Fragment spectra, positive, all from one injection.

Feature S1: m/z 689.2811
**main peaks (15-100%)** 253.047 355.115 356.119 689.281 [precursor]
**other peaks (0-15%)** 658.264 659.265 [C34H34F3N8O3+ (loss of CH2O)] 671.271 [C35H34F3N8O3+ (loss of H2O)]
Interpretation: Ion C35H36F3N8O4+; neutral C35H35F3N8O4, RDBE 21; structure open. Elutes at 6.2 min.

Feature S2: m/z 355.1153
**main peaks (15-100%)** 188.047 [C11H8O3+•] 203.070 [C12H11O3+] 204.073 231.064 [C13H11O4+] 253.046 [C13H10NaO4+] 355.113 [precursor]
**other peaks (0-15%)** 175.072 [C9H12NaO2+] 185.060 232.068 238.025 271.058
Interpretation: Ion C18H20NaO6+, likely [M+Na]+ of C18H20O6; structure open. Estimated probability 0.97. Elutes at 6.2 min.

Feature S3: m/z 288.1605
**main peaks (15-100%)** 135.044 [C8H7O2+ methylenedioxybenzyl or methoxybenzoyl] 138.091 [C8H12NO+ from *C=CC(=O)N1CCCCC1] 288.160 [precursor]
**other peaks (0-15%)** 136.048 177.007 201.057
Interpretation: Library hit: Piperanine; C17H21NO3; [M+H]+; c1(CCC=CC(=O)N2CCCCC2)ccc2c(c1)OCO2. Elutes at 6.0 min.

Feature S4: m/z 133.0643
**main peaks (15-100%)** 77.038 [C6H5+ (loss of C3H4O)] 79.053 94.042 [C6H6O+•] 95.048 [C6H7O+ (loss of C3H2)] 103.054 [C8H7+ (loss of CH2O)] 105.044 105.069 [C8H9+ (loss of CO)] 107.048 [C7H7O+ (loss of C2H2)] 115.054 [C9H7+ (loss of H2O)] 131.050 133.065 [precursor]
**other peaks (0-15%)** 89.038 [C7H5+ (loss of C2H4O)] 91.051 104.057 106.050 106.074 116.060 118.039
Interpretation: The ion is C9H9O+. Estimated probability 0.99. Elutes at 5.7 min.
Ranked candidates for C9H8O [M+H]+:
2H-1-Benzopyran, C1=Cc2ccccc2OC1, p=0.17
4-prop-2-ynylphenol, C#CCc1ccc(O)cc1, p=0.08
none of these, p=0.75

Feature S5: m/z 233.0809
**main peaks (15-100%)** 128.062 [C10H8+•] 129.069 [C10H9+] 144.056 [C10H8O+•] 159.080 [C11H11O+ (loss of C2H2O3)] 172.051 [C11H8O2+•] 187.075 [C12H11O2+ (loss of CH2O2)] 200.047 [C12H8O3+•] 215.070 [C13H11O3+ (loss of H2O)]
**other peaks (0-15%)** 115.054 [C9H7+] 116.061 [C9H8+•] 155.060 157.070 171.044 [C11H7O2+ (loss of C2H6O2)] 173.058 188.078 201.050 216.074 233.081 [precursor]
Interpretation: The ion is C13H13O4+. Estimated probability 1.00. Elutes at 4.9 min.

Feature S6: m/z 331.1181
**main peaks (15-100%)** 188.047 [C11H8O3+•] 203.070 [C12H11O3+] 231.065 [C13H11O4+]
**other peaks (0-15%)** 172.051 185.060 [C12H9O2+] 189.051 204.073
Interpretation: Ion C18H19O6+, likely [M+H]+ of C18H18O6; structure open. Estimated probability 0.94. Elutes at 6.1 min.

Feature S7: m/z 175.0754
**main peaks (15-100%)** 105.070 [C8H9+ (loss of C3H2O2)] 133.064 [C9H9O+ (loss of C2H2O)]
**other peaks (0-15%)** 79.054 [C6H7+ (loss of C5H4O2)] 103.052 105.048 106.071 115.054 [C9H7+ (loss of C2H4O2)] 131.052 132.059 134.070
Interpretation: The ion is C11H11O2+. Estimated probability 1.00. Elutes at 5.7 min.

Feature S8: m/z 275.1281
**main peaks (15-100%)** 159.081 161.060 [C10H9O2+] 187.076 [C12H11O2+ (loss of C4H8O2)] 203.070 [C12H11O3+ (loss of C4H8O)] 205.087 215.070 [C13H11O3+ (loss of C3H8O)] 227.070 [C14H11O3+ (loss of C2H8O)] 229.122 [C15H17O2+ (loss of CH2O2)] 233.081 [C13H13O4+ (loss of C3H6)] 242.095 257.117 [C16H17O3+ (loss of H2O)]
**other peaks (0-15%)** 129.070 [C10H9+] 175.073 197.099 216.073 239.108 258.120 275.129 [precursor]
Interpretation: The ion is C16H19O4+. Estimated probability 1.00. Elutes at 4.8 min.
Ranked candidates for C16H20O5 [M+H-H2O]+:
Coriandrone B, COc1cc2c(c3c1CC(O)C(C)(C)O3)C(=O)OC(C)C2, p=0.05
Coriandrone A, COc1cc2c(c3c1CC(C(C)(C)O)O3)C(=O)OC(C)C2, p=0.05
none of these, p=0.90

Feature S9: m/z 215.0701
**main peaks (15-100%)** 115.054 [C9H7+] 116.061 [C9H8+•] 128.061 [C10H8+•] 129.069 [C10H9+ (loss of C3H2O3)] 144.057 [C10H8O+•] 155.061 171.044 [C11H7O2+ (loss of C2H4O)] 172.051 [C11H8O2+•] 187.076 200.048
**other peaks (0-15%)** 127.054 [C10H7+ (loss of C3H4O3)] 131.049 [C9H7O+ (loss of C4H4O2)] 143.045 145.063 156.058 157.066 159.080 [C11H11O+ (loss of C2O2)] 173.058
Interpretation: The ion is C13H11O3+. Estimated probability 1.00. Elutes at 4.9 min.
Ranked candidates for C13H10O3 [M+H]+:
6-Methoxy-benzo[de]chromen-3-one, COc1ccc2c3c(cccc13)OCC2=O, p=0.09
9-methoxy-7-methylidenefuro[3,2-g]chromene, C=C1C=Cc2cc3ccoc3c(OC)c2O1, p=0.05
COc1c2c(cc3ccc(=O)oc13)C=CC2 (in silico), p=0.04
none of these, p=0.82

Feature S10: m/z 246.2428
**main peaks (15-100%)** 106.086 [C4H12NO2+] 246.243 [precursor]
**other peaks (0-15%)** 88.074 102.092 [C5H12NO+] 228.232 [C14H30NO+ (loss of H2O)] 229.233
Interpretation: The ion is C14H32NO2+. Estimated probability 1.00. Elutes at 5.1 min.
Ranked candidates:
2-[decyl(2-hydroxyethyl)amino]ethanol, CCCCCCCCCCN(CCO)CCO as [M+H]+, p=0.43
Myristic acid, CCCCCCCCCCCCCC(=O)O as [M+NH4]+, p=0.08
none of these, p=0.49

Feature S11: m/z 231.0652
**main peaks (15-100%)** 159.043 [C10H7O2+ (loss of C3H4O2)] 160.052 [C10H8O2+•] 173.022 174.031 [C10H6O3+•] 188.046 [C11H8O3+•] 203.071 216.040 [C12H8O4+•]
**other peaks (0-15%)** 117.069 [C9H9+] 130.038 131.049 [C9H7O+] 132.055 145.067 155.051 161.056 175.076 185.060 [C12H9O2+ (loss of CH2O2)] 187.037 189.048
Interpretation: The ion is C13H11O4+. Estimated probability 1.00. Elutes at 6.1 min.

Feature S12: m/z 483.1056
**main peaks (15-100%)** 244.021 [C9H8O8+•] 253.047 [C13H10NaO4+] 254.050
**other peaks (0-15%)** 271.057 [C13H12NaO5+]
Interpretation: The ion is C26H20NaO8+. Estimated probability 0.97. Elutes at 5.2 min.

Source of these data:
Source given for the study: food metagenome
Acquired on: maXis
Method: dilution 1x
Material: cilantro
Treatment: raw
Extract: ethanol
Title: GFOP - Food - Plate16 fruit/veg
Keywords: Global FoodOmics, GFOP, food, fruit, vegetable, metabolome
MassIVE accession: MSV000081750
